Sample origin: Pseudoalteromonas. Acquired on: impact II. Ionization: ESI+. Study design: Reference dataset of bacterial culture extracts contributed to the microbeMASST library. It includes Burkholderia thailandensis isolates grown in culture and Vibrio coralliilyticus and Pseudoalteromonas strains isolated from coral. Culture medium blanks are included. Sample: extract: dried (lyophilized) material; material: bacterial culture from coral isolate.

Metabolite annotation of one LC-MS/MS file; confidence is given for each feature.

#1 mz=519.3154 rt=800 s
strong (>30%): 121.1011 [C9H13+] 233.2262 [C17H29+] 251.2364 [C17H31O+] 325.2735 [C20H37O3+] 343.2833 [C20H39O4+]
medium (5-30%): 69.0692 [C5H9+] 81.0698 [C6H9+] 83.0852 [C6H11+] 93.0688 95.0855 [C7H11+] 97.0658 97.1015 [C7H13+] 107.0854 [C8H11+] 109.1011 [C8H13+] 111.0801 [C7H11O+] 111.1168 [C8H15+] 123.1162 [C9H15+] 135.1171 [C10H15+] 137.1325 [C10H17+] 141.0176 [C6H5O4+] 149.1322 [C11H17+] 151.1491 163.1477 [C12H19+] 234.2307 252.2402 269.2470 [C17H33O2+] 326.2776 344.2864
-> Likely formula C26H46O10 ([M+H]+, ion C26H47O10+).

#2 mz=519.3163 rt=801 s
strong (>30%): 95.0854 [C7H11+] 121.1012 [C9H13+] 233.2263 [C17H29+] 251.2367 [C17H31O+] 325.2739 [C20H37O3+] 343.2843 [C20H39O4+]
medium (5-30%): 69.0697 [C5H9+] 81.0700 [C6H9+] 83.0855 [C6H11+] 93.0700 [C7H9+] 97.0644 [C6H9O+] 97.1009 [C7H13+] 107.0856 [C8H11+] 109.1008 [C8H13+] 111.1170 [C8H15+] 123.1165 [C9H15+] 135.1167 [C10H15+] 137.1322 [C10H17+] 139.1115 [C9H15O+] 141.0181 [C6H5O4+] 149.1328 [C11H17+] 151.1478 [C11H19+] 163.1482 [C12H19+] 252.2401 269.2475 [C17H33O2+] 326.2762 344.2888
weak (<5%): 234.2293
-> Likely formula C26H46O10 ([M+H]+, ion C26H47O10+).

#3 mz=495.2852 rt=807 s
strong (>30%): 107.0488 [C7H7O+] 477.2737 [C29H37N2O4+ (loss of H2O)] 495.2834 [precursor]
medium (5-30%): 81.0694 [C6H9+] 91.0538 [C7H7+] 93.0700 [C7H9+] 95.0858 [C7H11+] 105.0697 [C8H9+] 109.1009 [C8H13+] 121.1014 [C9H13+] 123.0438 [C7H7O2+] 123.1166 [C9H15+] 139.0855 140.0703 [C7H10NO2+] 145.0637 157.0642 [C11H9O+] 157.0985 158.0816 [C7H12NO3+] 159.0811 [C11H11O+] 165.0656 [C8H9N2O2+] 166.0494 [C8H8NO3+] 183.0760 [C8H11N2O3+] 184.0605 [C8H10NO4+] 227.1400 229.1583 [C16H21O+] 325.2758 [C23H35N+•] 353.3050 478.2756
-> Ion formula C29H39N2O5+; adduct and structure open.

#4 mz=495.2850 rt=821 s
strong (>30%): 477.2751 [C29H37N2O4+ (loss of H2O)] 495.2854 [precursor]
medium (5-30%): 81.0697 [C6H9+] 83.0858 [C6H11+] 93.0703 [C7H9+] 105.0699 [C8H9+] 107.0489 [C7H7O+] 109.1011 [C8H13+] 121.1006 [C9H13+] 122.0604 [C7H8NO+] 123.0439 [C7H7O2+] 123.1166 [C9H15+] 139.0866 [C7H11N2O+] 140.0706 [C7H10NO2+] 143.0856 [C11H11+] 145.0648 [C10H9O+] 157.0997 159.0803 [C11H11O+] 165.0670 166.0497 [C8H8NO3+] 183.0768 [C8H11N2O3+] 184.0600 [C8H10NO4+] 229.1579 [C16H21O+] 325.2739 353.3056 478.2779
weak (<5%): 279.1744 [C20H23O+]
-> Ion formula C29H39N2O5+; adduct and structure open.

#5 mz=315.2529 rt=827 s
strong (>30%): 81.0700 [C6H9+] 83.0855 [C6H11+] 93.0698 [C7H9+] 121.1014 [C9H13+] 135.1167 [C10H15+] 205.1951 [C15H25+] 223.2056 [C15H27O+ (loss of C3H8O3)] 297.2425 [C18H33O3+ (loss of H2O)]
medium (5-30%): 67.0546 [C5H7+] 69.0699 [C5H9+] 79.0540 [C6H7+] 95.0854 [C7H11+] 97.0648 [C6H9O+] 97.1015 [C7H13+] 107.0856 [C8H11+] 109.1014 [C8H13+] 111.0813 [C7H11O+] 122.1053 123.1169 [C9H15+] 125.0958 [C8H13O+] 137.1326 [C10H17+] 149.1321 [C11H17+] 163.1479 [C12H19+] 206.1982 224.2097 241.2160 [C15H29O2+ (loss of C3H6O2)] 298.2465 315.2534 [precursor]
-> Likely formula C18H34O4 ([M+H]+, ion C18H35O4+). Likely class: Glycerolipids.

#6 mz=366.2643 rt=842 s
strong (>30%): 94.0651 [C6H8N+] 178.1222 [C11H16NO+] 218.1537 [C14H20NO+] 250.1798 [C15H24NO2+] 334.2372 [C20H32NO3+ (loss of CH4O)]
medium (5-30%): 85.0646 [C5H9O+] 109.1011 [C8H13+] 120.0798 [C8H10N+] 136.0754 [C8H10NO+] 137.0961 [C9H13O+] 166.1225 [C10H16NO+] 179.1252 201.1493 [C11H21O3+] 219.1582 251.1837 335.2409 366.2635 [precursor]
weak (<5%): 95.0854 [C7H11+] 119.0852 [C9H11+] 149.0834 169.1218 [C10H17O2+] 302.2117 [C19H28NO2+ (loss of C2H8O2)]
-> Likely formula C21H35NO4 ([M+H]+, ion C21H36NO4+).

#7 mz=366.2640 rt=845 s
strong (>30%): 94.0652 [C6H8N+] 178.1230 [C11H16NO+] 218.1539 [C14H20NO+] 250.1803 [C15H24NO2+] 334.2374 [C20H32NO3+ (loss of CH4O)]
medium (5-30%): 85.0648 [C5H9O+] 109.1015 [C8H13+] 136.0757 [C8H10NO+] 137.0969 [C9H13O+] 149.0843 166.1225 [C10H16NO+] 179.1266 201.1486 [C11H21O3+] 219.1580 302.2109 [C19H28NO2+ (loss of C2H8O2)] 335.2403 366.2643 [precursor]
weak (<5%): 95.0854 [C7H11+] 119.0855 [C9H11+] 120.0822 204.1383 [C13H18NO+] 251.1834
-> Likely formula C21H35NO4 ([M+H]+, ion C21H36NO4+).

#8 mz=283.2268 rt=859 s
strong (>30%): 81.0696 [C6H9+] 95.0851 [C7H11+] 113.0966 [C7H13O+] 125.0965 [C8H13O+] 155.1065 [C9H15O2+] 223.2059 [C15H27O+ (loss of C2H4O2)] 251.2007 [C16H27O2+ (loss of CH4O)]
medium (5-30%): 67.0541 [C5H7+] 85.1010 [C6H13+] 93.0706 [C7H9+] 97.1017 [C7H13+] 107.0858 [C8H11+] 109.1009 [C8H13+] 121.1004 [C9H13+] 139.1114 [C9H15O+] 141.1268 [C9H17O+] 205.1947 [C15H25+ (loss of C2H6O3)] 233.1910 252.2036
-> Ion formula C17H31O3+; adduct and structure open.

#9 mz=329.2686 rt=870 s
strong (>30%): 81.0697 [C6H9+] 95.0855 [C7H11+] 121.1011 [C9H13+] 135.1167 [C10H15+] 219.2104 [C16H27+] 237.2210 [C16H29O+ (loss of C3H8O3)] 311.2578 [C19H35O3+ (loss of H2O)]
medium (5-30%): 67.0543 [C5H7+] 69.0698 [C5H9+] 79.0540 [C6H7+] 83.0854 [C6H11+] 93.0699 [C7H9+] 97.0646 [C6H9O+] 97.1012 [C7H13+] 107.0855 [C8H11+] 109.1010 [C8H13+] 111.0805 [C7H11O+] 123.1167 [C9H15+] 137.1322 [C10H17+] 149.1322 [C11H17+] 163.1479 [C12H19+] 220.2139 238.2245 255.2318 [C16H31O2+ (loss of C3H6O2)] 312.2614 329.2680 [precursor]
weak (<5%): 111.1174 [C8H15+]
-> Ion formula C19H37O4+; adduct and structure open.

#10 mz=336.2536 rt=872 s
strong (>30%): 220.1699 [C14H22NO+] 336.2533 [precursor]
medium (5-30%): 85.0648 [C5H9O+] 94.0650 [C6H8N+] 221.1728 252.1963 [C15H26NO2+ (loss of C5H8O)] 304.2263 [C19H30NO2+ (loss of CH4O)]
-> Likely formula C20H33NO3 ([M+H]+, ion C20H34NO3+).

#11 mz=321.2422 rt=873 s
strong (>30%): 109.0650 [C7H9O+] 321.2422 [precursor]
medium (5-30%): 81.0701 [C6H9+] 93.0700 [C7H9+] 95.0493 [C6H7O+] 95.0854 [C7H11+] 105.0704 [C8H9+] 119.0856 [C9H11+] 123.0806 [C8H11O+] 165.1275 [C11H17O+] 289.2168 [C19H29O2+ (loss of CH4O)]
weak (<5%): 79.0543 [C6H7+] 91.0542 [C7H7+] 97.0650 [C6H9O+] 107.0859 [C8H11+] 110.0685 121.0652 [C8H9O+] 121.1010 [C9H13+] 131.0864 [C10H11+] 135.0806 [C9H11O+] 145.1014 [C11H13+] 265.1796
-> Level 3: related to FA 18:3 methyl ester, with +CO (+27.9949 Da). (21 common, 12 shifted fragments) Ion C20H33O3+, neutral C20H32O3. The formula is firmer than the structure.

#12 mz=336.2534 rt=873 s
strong (>30%): 220.1699 [C14H22NO+] 336.2536 [precursor]
medium (5-30%): 85.0647 [C5H9O+] 94.0655 [C6H8N+] 221.1738 252.1957 [C15H26NO2+ (loss of C5H8O)] 304.2273 [C19H30NO2+ (loss of CH4O)]
weak (<5%): 178.1230 [C11H16NO+]
-> Likely formula C20H33NO3 ([M+H]+, ion C20H34NO3+).

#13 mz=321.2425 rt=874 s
strong (>30%): 109.0648 [C7H9O+] 321.2423 [precursor]
medium (5-30%): 81.0701 [C6H9+] 95.0852 [C7H11+] 165.1279 [C11H17O+] 265.1805 [C16H25O3+ (loss of C4H8)] 289.2178
weak (<5%): 79.0540 [C6H7+] 91.0542 [C7H7+] 93.0703 [C7H9+] 95.0494 [C6H7O+] 97.0654 [C6H9O+] 105.0701 [C8H9+] 107.0853 [C8H11+] 109.1009 [C8H13+] 110.0684 119.0865 121.0650 [C8H9O+] 123.0807 [C8H11O+] 131.0860 [C10H11+] 135.0803 [C9H11O+] 149.0961 [C10H13O+]
-> Ion formula C20H33O3+; adduct and structure open.

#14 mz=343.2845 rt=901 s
strong (>30%): 81.0701 [C6H9+] 83.0853 [C6H11+] 93.0699 [C7H9+] 95.0858 [C7H11+] 121.1013 [C9H13+] 233.2262 [C17H29+] 251.2371 [C17H31O+ (loss of C3H8O3)] 325.2733 [C20H37O3+ (loss of H2O)]
medium (5-30%): 67.0544 [C5H7+] 69.0698 [C5H9+] 79.0545 [C6H7+] 97.0647 [C6H9O+] 97.1014 [C7H13+] 107.0855 [C8H11+] 109.1009 [C8H13+] 111.0801 [C7H11O+] 111.1173 [C8H15+] 123.1175 [C9H15+] 135.1168 [C10H15+] 137.1339 149.1332 [C11H17+] 151.1477 [C11H19+] 163.1492 234.2281 252.2414 269.2483 [C17H33O2+ (loss of C3H6O2)] 326.2763 343.2853 [precursor]
-> [M+H]+ of MG 17:1, C20H38O4.

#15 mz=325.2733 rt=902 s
strong (>30%): 325.2738 [precursor]
medium (5-30%): 69.0696 [C5H9+] 81.0700 [C6H9+] 83.0856 [C6H11+] 95.0855 [C7H11+] 107.0858 [C8H11+] 109.1012 [C8H13+] 121.1009 [C9H13+] 251.2385
weak (<5%): 97.1017 [C7H13+]
-> Ion formula C20H37O3+; adduct and structure open. Likely class: Glycerolipids.

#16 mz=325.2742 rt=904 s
strong (>30%): 325.2742 [precursor]
medium (5-30%): 69.0701 [C5H9+] 79.0540 [C6H7+] 81.0698 [C6H9+] 83.0856 [C6H11+] 93.0697 [C7H9+] 95.0855 [C7H11+] 97.1009 [C7H13+] 107.0854 [C8H11+] 121.1011 [C9H13+] 135.1173 [C10H15+] 251.2372 [C17H31O+ (loss of C3H6O2)]
weak (<5%): 97.0650 [C6H9O+] 109.1017 [C8H13+]
-> Ion formula C20H37O3+; adduct and structure open. Likely class: Glycerolipids.

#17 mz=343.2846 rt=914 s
strong (>30%): 81.0699 [C6H9+] 95.0856 [C7H11+] 121.1012 [C9H13+] 233.2264 [C17H29+] 251.2369 [C17H31O+ (loss of C3H8O3)] 325.2735 [C20H37O3+ (loss of H2O)]
medium (5-30%): 67.0542 [C5H7+] 69.0698 [C5H9+] 79.0543 [C6H7+] 83.0857 [C6H11+] 93.0700 [C7H9+] 97.0650 [C6H9O+] 97.1013 [C7H13+] 107.0857 [C8H11+] 109.1014 [C8H13+] 111.0805 [C7H11O+] 111.1168 [C8H15+] 123.1169 [C9H15+] 135.1170 [C10H15+] 137.1327 [C10H17+] 149.1328 [C11H17+] 151.1486 [C11H19+] 163.1481 [C12H19+] 234.2296 252.2402 269.2473 [C17H33O2+ (loss of C3H6O2)] 326.2783 343.2844 [precursor]
-> [M+H]+ of MG 17:1, C20H38O4.

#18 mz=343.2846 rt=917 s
strong (>30%): 81.0698 [C6H9+] 95.0856 [C7H11+] 121.1012 [C9H13+] 135.1168 [C10H15+] 233.2264 [C17H29+] 251.2366 [C17H31O+ (loss of C3H8O3)] 325.2733 [C20H37O3+ (loss of H2O)]
medium (5-30%): 67.0542 [C5H7+] 69.0699 [C5H9+] 79.0542 [C6H7+] 83.0855 [C6H11+] 93.0699 [C7H9+] 97.0648 [C6H9O+] 97.1012 [C7H13+] 107.0855 [C8H11+] 109.1012 [C8H13+] 111.0805 [C7H11O+] 111.1167 [C8H15+] 123.1167 [C9H15+] 137.1325 [C10H17+] 149.1323 [C11H17+] 151.1480 [C11H19+] 234.2301 252.2403 269.2477 [C17H33O2+ (loss of C3H6O2)] 326.2769 343.2842 [precursor]
weak (<5%): 163.1485 [C12H19+]
-> Ion formula C20H39O4+; adduct and structure open. Likely class: Glycerolipids.

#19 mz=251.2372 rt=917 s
strong (>30%): 251.2368 [precursor]
medium (5-30%): 69.0705 [C5H9+] 79.0543 [C6H7+] 81.0698 [C6H9+] 83.0857 [C6H11+] 93.0698 [C7H9+] 95.0856 [C7H11+] 97.0640 [C6H9O+] 97.1011 [C7H13+] 107.0855 [C8H11+] 109.1010 [C8H13+] 111.0804 [C7H11O+] 121.1011 [C9H13+] 135.1172 [C10H15+] 149.1319 [C11H17+] 233.2270 [C17H29+ (loss of H2O)] 234.2310
weak (<5%): 91.0544 [C7H7+] 123.1169 [C9H15+] 137.1323 [C10H17+] 151.1487 [C11H19+]
-> Ion formula C17H31O+; adduct and structure open. Possibly formed in the source.

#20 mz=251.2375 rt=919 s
strong (>30%): 251.2373 [precursor]
medium (5-30%): 67.0545 [C5H7+] 69.0704 [C5H9+] 79.0550 [C6H7+] 81.0702 [C6H9+] 83.0856 [C6H11+] 93.0699 [C7H9+] 95.0860 [C7H11+] 97.0653 [C6H9O+] 97.1016 [C7H13+] 107.0856 [C8H11+] 109.1013 [C8H13+] 111.0807 [C7H11O+] 121.1016 [C9H13+] 123.1174 [C9H15+] 135.1169 [C10H15+] 137.1330 [C10H17+] 149.1333 [C11H17+] 233.2269 [C17H29+ (loss of H2O)] 234.2306
weak (<5%): 91.0538 [C7H7+]
-> Ion formula C17H31O+; adduct and structure open.

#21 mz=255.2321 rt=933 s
strong (>30%): 69.0698 [C5H9+] 79.0544 [C6H7+] 81.0701 [C6H9+] 83.0857 [C6H11+] 85.1016 [C6H13+] 93.0700 [C7H9+] 95.0856 [C7H11+] 97.0651 [C6H9O+] 97.1015 [C7H13+] 107.0855 [C8H11+] 109.1013 [C8H13+] 121.1013 [C9H13+] 125.0962 [C8H13O+] 135.1173 [C10H15+] 139.1118 [C9H15O+] 149.1323 153.1277 [C10H17O+] 163.1484 219.2110 [C16H27+ (loss of 2 H2O)] 237.2215 [C16H29O+ (loss of H2O)]
medium (5-30%): 71.0857 [C5H11+] 88.0759 111.0807 [C7H11O+] 111.1179 123.1169 [C9H15+] 167.1429 [C11H19O+ (loss of C5H12O)] 181.1590 [C12H21O+ (loss of C4H10O)] 220.2147
-> Ion formula C16H31O2+; adduct and structure open.

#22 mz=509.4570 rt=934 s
strong (>30%): 237.2214 [C16H29O+] 255.2320 [C16H31O2+]
medium (5-30%): 81.0700 [C6H9+] 83.0857 [C6H11+] 93.0700 [C7H9+] 95.0858 [C7H11+] 97.0647 [C6H9O+] 97.1016 [C7H13+] 107.0860 [C8H11+] 109.1010 [C8H13+] 111.0805 [C7H11O+] 121.1013 [C9H13+] 123.1174 [C9H15+] 125.0965 [C8H13O+] 135.1169 [C10H15+] 137.1331 [C10H17+] 139.1124 [C9H15O+] 143.1063 [C8H15O2+] 149.1331 [C11H17+] 153.1274 [C10H17O+] 163.1480 [C12H19+] 219.2111 [C16H27+] 238.2254 256.2361 473.4343 [C32H57O2+ (loss of 2 H2O)] 491.4450 [C32H59O3+ (loss of H2O)] 493.2694
weak (<5%): 111.1168 [C8H15+]
-> Ion formula C32H61O4+; adduct and structure open.
